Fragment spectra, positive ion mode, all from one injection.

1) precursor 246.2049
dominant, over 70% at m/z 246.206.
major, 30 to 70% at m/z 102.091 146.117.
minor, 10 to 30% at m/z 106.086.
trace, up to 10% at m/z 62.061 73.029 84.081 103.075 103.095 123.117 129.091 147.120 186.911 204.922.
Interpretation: C13H28NO3+; most likely C13H27NO3 as [M+H]+. No structure assigned. Elutes at 1.2 min.
Ranked candidates for C13H27NO3 [M+H]+: CC1(C)CC(O)CC(C)(C)N1CCOCCO (in silico), p=0.18 | CC1(C)CC(OCCO)CC(C)(C)N1CCO, p=0.05 | CC(C)(O)CON1C(C)(C)CC(O)CC1(C)C, p=0.03 | none of these, p=0.74

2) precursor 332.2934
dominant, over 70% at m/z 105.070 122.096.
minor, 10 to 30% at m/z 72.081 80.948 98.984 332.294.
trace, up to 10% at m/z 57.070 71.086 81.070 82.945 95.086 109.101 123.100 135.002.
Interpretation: C22H38NO+; most likely C22H37NO as [M+H]+. No structure assigned. Elutes at 5.2 min.
Ranked candidates for C22H37NO [M+H]+: phenylethylamide 331, CCCCCCCCCCCCCC(=O)NCCc1ccccc1, p=0.30 | none of these, p=0.70

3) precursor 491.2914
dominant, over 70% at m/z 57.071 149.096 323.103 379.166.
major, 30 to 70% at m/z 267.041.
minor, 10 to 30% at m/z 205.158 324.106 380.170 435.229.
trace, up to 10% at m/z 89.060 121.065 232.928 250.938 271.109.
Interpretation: C28H44O5P+; most likely C28H43O5P as [M+H]+. No structure assigned. Elutes at 3.4 min.

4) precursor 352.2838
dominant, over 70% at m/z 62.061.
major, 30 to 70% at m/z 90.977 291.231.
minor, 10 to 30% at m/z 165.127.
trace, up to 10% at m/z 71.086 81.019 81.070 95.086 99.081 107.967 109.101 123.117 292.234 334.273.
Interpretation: C21H38NO3+; most likely C21H37NO3 as [M+H]+. No structure assigned. Elutes at 3.2 min.

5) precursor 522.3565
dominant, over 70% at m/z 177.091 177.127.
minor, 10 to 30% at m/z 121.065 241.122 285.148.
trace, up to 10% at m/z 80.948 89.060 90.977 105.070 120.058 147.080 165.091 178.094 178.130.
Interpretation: Peaks explained: 177.127 C12H17O+, 177.091 C11H13O2+. C33H48NO4+; most likely C33H44O4 as [M+NH4]+. No structure assigned. Elutes at 4.8 min.
Ranked candidates for C33H44O4 [M+NH4]+: Cc1cc(Cc2cc(C)cc(C(C)(C)C)c2O)c(OCCO)c(Cc2cc(C)cc(C(C)(C)C)c2O)c1 (in silico), p=0.19 | none of these, p=0.81

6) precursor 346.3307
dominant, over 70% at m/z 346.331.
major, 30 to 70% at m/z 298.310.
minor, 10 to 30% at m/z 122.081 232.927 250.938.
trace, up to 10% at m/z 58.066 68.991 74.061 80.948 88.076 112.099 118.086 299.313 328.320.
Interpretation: Composition C20H44NO3+; not identified further. Elutes at 3.3 min.

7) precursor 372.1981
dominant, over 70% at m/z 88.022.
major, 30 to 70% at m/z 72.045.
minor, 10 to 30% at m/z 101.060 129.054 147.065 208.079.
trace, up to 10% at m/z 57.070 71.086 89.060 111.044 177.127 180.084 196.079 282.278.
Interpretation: C22H30NO2S+; most likely C22H29NO2S as [M+H]+. No structure assigned. Elutes at 3.0 min.

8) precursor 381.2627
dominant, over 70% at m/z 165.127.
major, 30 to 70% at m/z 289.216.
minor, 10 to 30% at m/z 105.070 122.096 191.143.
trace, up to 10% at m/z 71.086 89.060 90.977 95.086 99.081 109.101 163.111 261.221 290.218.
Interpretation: Main product ions: 289.216 C19H29O2+, 261.221 C18H29O+, 191.143 C13H19O+, 165.127 C11H17O+, 105.070 C8H9+, 95.086 C7H11+. Composition C22H37O5+; not identified further. Elutes at 3.8 min.

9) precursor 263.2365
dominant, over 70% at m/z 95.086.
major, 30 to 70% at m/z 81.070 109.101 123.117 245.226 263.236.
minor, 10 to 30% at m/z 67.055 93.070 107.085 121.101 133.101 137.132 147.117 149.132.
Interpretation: Fragment formulas: 245.226 C18H29+, 109.101 C8H13+, 95.086 C7H11+, 81.070 C6H9+. Composition C18H31O+; not identified further. Elutes at 3.9 min.

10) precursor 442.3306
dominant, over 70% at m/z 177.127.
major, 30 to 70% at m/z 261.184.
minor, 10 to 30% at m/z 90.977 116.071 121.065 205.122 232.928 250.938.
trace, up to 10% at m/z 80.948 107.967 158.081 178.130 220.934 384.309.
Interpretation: Fragments: 261.184 C17H25O2+, 205.122 C13H17O2+, 177.127 C12H17O+, 121.065 C8H9O+. C28H44NO3+; most likely C28H40O3 as [M+NH4]+. No structure assigned. Elutes at 3.9 min.

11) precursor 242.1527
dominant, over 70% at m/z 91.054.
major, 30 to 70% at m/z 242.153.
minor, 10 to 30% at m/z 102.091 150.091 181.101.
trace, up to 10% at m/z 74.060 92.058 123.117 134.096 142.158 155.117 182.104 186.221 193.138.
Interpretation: Composition C16H20NO+; not identified further. Likely class: Benzene and substituted derivatives. Elutes at 1.3 min.

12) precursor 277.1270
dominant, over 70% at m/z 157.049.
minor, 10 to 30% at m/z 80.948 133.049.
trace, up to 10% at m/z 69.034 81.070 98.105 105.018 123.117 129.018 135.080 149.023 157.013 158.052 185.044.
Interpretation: Triethyl citrate, C12H20O7, [M+H]+, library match (level 2). SMILES CCOC(=O)CC(O)(CC(=O)OCC)C(=O)OCC. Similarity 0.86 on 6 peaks. Elutes at 1.4 min.

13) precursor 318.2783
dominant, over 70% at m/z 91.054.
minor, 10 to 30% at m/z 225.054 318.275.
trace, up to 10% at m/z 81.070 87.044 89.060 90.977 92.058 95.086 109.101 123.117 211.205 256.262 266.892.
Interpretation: Fragment formulas: 109.101 C8H13+, 95.086 C7H11+, 91.054 C7H7+, 81.070 C6H9+. Composition C21H36NO+; not identified further. Elutes at 4.8 min.

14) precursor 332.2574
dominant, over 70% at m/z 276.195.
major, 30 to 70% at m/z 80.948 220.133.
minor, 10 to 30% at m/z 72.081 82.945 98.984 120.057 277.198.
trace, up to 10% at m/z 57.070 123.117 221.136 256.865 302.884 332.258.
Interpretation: Peaks explained: 276.195 C17H26NO2+, 220.133 C13H18NO2+. C21H34NO2+; most likely C21H33NO2 as [M+H]+. No structure assigned. Elutes at 2.0 min.
Ranked candidates for C21H33NO2 [M+H]+: CC(C)(C)c1cc(CCC(=O)N2CCCC2)cc(C(C)(C)C)c1O, p=0.46 | CCC1COC(CCc2cc(C(C)(C)C)c(O)c(C(C)(C)C)c2)=N1, p=0.03 | none of these, p=0.51

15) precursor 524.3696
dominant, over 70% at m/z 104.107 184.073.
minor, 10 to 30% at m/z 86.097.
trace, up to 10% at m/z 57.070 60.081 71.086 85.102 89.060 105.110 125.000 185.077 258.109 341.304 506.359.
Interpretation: Lipid: LPC 18:0 (C26H54NO7P, [M+H]+). Elutes at 5.3 min.

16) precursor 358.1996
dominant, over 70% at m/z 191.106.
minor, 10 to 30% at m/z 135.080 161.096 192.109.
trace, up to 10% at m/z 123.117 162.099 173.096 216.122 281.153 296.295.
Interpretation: [M+NH4]+ of C21H24O4: Bisphenol A diglycidyl ether, CC(C)(c1ccc(OCC2CO2)cc1)c1ccc(OCC2CO2)cc1. Elutes at 1.5 min.
Ranked candidates for C21H24O4 [M+NH4]+: Bisphenol A diglycidyl ether, CC(C)(c1ccc(OCC2CO2)cc1)c1ccc(OCC2CO2)cc1, p=0.90 | none of these, p=0.10

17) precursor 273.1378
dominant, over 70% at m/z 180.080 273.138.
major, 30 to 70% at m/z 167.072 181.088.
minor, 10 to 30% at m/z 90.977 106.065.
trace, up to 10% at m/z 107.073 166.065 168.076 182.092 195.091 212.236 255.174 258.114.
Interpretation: Fragments: 180.080 C13H10N+, 106.065 C7H8N+. Tentative composition C19H17N2+. Elutes at 2.1 min.
Ranked candidates for C19H16N2 [M+H]+: N-methyl-N-phenylcarbazol-9-amine, CN(c1ccccc1)n1c2ccccc2c2ccccc21, p=0.44 | none of these, p=0.56

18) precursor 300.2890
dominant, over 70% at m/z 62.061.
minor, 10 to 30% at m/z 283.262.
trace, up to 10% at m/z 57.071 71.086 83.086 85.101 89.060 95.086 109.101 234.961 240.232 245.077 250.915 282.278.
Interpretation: Composition C18H38NO2+; not identified further. Elutes at 4.8 min.

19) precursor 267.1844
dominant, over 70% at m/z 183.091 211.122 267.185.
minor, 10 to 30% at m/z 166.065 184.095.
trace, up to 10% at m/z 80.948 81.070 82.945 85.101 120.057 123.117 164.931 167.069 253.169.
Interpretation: Composition C18H23N2+; not identified further. Elutes at 1.6 min.

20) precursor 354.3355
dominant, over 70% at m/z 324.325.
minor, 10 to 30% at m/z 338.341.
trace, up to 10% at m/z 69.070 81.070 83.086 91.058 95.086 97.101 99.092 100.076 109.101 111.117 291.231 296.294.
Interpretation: Composition C22H44NO2+; not identified further. Elutes at 4.7 min.

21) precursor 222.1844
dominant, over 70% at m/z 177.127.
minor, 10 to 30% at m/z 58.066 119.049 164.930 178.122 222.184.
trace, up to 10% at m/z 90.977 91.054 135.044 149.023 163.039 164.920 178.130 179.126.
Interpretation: Composition C14H24NO+; not identified further. Elutes at 1.6 min.

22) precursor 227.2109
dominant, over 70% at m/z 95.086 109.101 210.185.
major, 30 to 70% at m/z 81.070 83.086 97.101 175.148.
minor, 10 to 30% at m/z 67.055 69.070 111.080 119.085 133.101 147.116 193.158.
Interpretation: Composition C13H27N2O+; not identified further. Elutes at 5.3 min.

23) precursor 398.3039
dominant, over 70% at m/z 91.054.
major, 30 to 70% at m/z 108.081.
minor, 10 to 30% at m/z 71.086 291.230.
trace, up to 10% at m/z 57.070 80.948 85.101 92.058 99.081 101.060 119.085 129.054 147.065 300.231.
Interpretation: Assigned ions: 108.081 C7H10N+, 91.054 C7H7+. C26H40NO2+; most likely C26H39NO2 as [M+H]+. No structure assigned. Likely class: Fatty Acyls. Elutes at 5.0 min.

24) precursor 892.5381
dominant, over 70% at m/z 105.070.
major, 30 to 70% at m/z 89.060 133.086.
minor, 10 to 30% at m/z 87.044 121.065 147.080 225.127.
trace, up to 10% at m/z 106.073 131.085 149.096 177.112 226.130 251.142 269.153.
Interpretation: C48H78NO14+; most likely C48H74O14 as [M+NH4]+. No structure assigned. Elutes at 1.8 min.
Ranked candidates for C48H74O14 [M+NH4]+: CC(c1ccccc1)c1ccc(OCCOCCOCCOCCOCCOCCOCCOCCOCCOCCOCCOCCOCCO)c(C(C)c2ccccc2)c1, p=0.30 | none of these, p=0.70

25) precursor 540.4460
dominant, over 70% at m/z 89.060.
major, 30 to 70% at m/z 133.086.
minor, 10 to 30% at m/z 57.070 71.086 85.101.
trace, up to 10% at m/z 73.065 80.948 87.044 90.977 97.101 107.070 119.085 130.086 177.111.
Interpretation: C28H62NO8+; most likely C28H58O8 as [M+NH4]+. No structure assigned. Likely class: Organooxygen compounds. Elutes at 3.5 min.
Ranked candidates for C28H58O8 [M+NH4]+: CCCCCCCCCCCCCCOCCOCCOCCOCCOCCOCCOCCO, p=0.57 | none of these, p=0.43

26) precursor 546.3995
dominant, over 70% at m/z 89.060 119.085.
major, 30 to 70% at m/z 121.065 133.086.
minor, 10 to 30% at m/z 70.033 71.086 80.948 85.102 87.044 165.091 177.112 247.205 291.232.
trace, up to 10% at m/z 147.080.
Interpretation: Fragment formulas: 121.065 C8H9O+, 119.085 C9H11+. C29H56NO8+; most likely C29H52O8 as [M+NH4]+. No structure assigned. Elutes at 2.6 min.
Ranked candidates for C29H52O8 [M+NH4]+: CCCCCCCCCc1ccc(OCCOCCOCCOCCOCCOCCOCCO)cc1, p=0.49 | CCCCCCC(C)(C)c1ccc(OCCOCCOCCOCCOCCOCCOCCO)cc1, p=0.06 | CCC(C)CCC(CC)c1ccc(OCCOCCOCCOCCOCCOCCOCCO)cc1, p=0.05 | CC(C)CCCCCCc1ccc(OCCOCCOCCOCCOCCOCCOCCO)cc1, p=0.03 | none of these, p=0.37

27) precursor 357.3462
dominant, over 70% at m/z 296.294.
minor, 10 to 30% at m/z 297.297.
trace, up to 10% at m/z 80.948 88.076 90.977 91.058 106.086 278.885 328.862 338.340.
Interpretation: C21H45N2O2+; most likely C21H44N2O2 as [M+H]+. No structure assigned. Elutes at 3.2 min.
Ranked candidates for C21H44N2O2 [M+H]+: 3-(hexadecanoylamino)-N,N-dimethylpropan-1-amine oxide, CCCCCCCCCCCCCCCC(=O)NCCC[N+](C)(C)[O-], p=0.48 | none of these, p=0.52

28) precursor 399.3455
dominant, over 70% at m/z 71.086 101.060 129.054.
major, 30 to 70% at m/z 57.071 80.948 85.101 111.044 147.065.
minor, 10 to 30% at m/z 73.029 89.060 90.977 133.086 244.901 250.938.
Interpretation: C24H47O4+; most likely C24H46O4 as [M+H]+. No structure assigned. Likely class: Fatty Acyls. Elutes at 0.1 min.
Ranked candidates for C24H46O4 [M+H]+: bis(7-methyloctyl) hexanedioate, CC(C)CCCCCCOC(=O)CCCCC(=O)OCCCCCCC(C)C, p=0.17 | 6-(16-methylheptadecoxy)-6-oxohexanoic acid, CC(C)CCCCCCCCCCCCCCCOC(=O)CCCCC(=O)O, p=0.05 | dinonyl hexanedioate, CCCCCCCCCOC(=O)CCCCC(=O)OCCCCCCCCC, p=0.03 | 6-octadecoxy-6-oxohexanoic acid, CCCCCCCCCCCCCCCCCCOC(=O)CCCCC(=O)O, p=0.03 | none of these, p=0.72

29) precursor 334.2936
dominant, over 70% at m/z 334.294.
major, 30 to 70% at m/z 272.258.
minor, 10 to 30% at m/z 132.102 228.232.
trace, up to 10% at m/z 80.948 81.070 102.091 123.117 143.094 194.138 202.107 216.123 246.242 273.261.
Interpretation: Tentative composition C18H40NO4+. Elutes at 1.4 min.

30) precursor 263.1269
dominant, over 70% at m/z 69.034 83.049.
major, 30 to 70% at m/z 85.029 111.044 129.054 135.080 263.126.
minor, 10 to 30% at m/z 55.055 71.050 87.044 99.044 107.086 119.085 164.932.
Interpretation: Composition C15H19O4+; not identified further. Elutes at 3.0 min.

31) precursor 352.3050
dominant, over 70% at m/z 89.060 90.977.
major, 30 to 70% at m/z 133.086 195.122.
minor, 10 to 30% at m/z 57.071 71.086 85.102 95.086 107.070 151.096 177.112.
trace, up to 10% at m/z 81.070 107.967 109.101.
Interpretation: C18H42NO5+; most likely C18H38O5 as [M+NH4]+. No structure assigned. Elutes at 2.4 min.
Ranked candidates for C18H38O5 [M+NH4]+: 2-[2-[2-(2-decoxyethoxy)ethoxy]ethoxy]ethanol, CCCCCCCCCCOCCOCCOCCOCCO, p=0.32 | 2-[2-[2-(2-decan-2-yloxyethoxy)ethoxy]ethoxy]ethanol, CCCCCCCCC(C)OCCOCCOCCOCCO, p=0.18 | none of these, p=0.50

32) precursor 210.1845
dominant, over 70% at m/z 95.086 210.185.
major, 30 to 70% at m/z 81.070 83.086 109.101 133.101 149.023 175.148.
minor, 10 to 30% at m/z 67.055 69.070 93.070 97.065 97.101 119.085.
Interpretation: Composition C13H24NO+; not identified further. Elutes at 5.3 min.

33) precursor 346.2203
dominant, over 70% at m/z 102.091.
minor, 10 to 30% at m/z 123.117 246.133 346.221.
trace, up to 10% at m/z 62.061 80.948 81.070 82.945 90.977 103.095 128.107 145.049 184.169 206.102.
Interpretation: Fragments: 246.133 C11H20NO5+, 145.049 C6H9O4+, 102.091 C5H12NO+, 62.061 C2H8NO+. C17H32NO6+; most likely C17H31NO6 as [M+H]+. No structure assigned. Elutes at 1.2 min.
Ranked candidates for C17H31NO6 [M+H]+: CC1(C)CC(OC(=O)CCC(=O)OCCO)CC(C)(C)N1CCO (in silico), p=0.16 | CC1(C)CC(OCCOC(=O)CCC(=O)O)CC(C)(C)N1CCO (in silico), p=0.05 | none of these, p=0.79

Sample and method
MS platform: Q Exactive Plus
Study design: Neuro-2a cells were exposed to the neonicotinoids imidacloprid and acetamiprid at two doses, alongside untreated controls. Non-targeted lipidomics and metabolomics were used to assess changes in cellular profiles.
Sample: run type: pooled QC
Study: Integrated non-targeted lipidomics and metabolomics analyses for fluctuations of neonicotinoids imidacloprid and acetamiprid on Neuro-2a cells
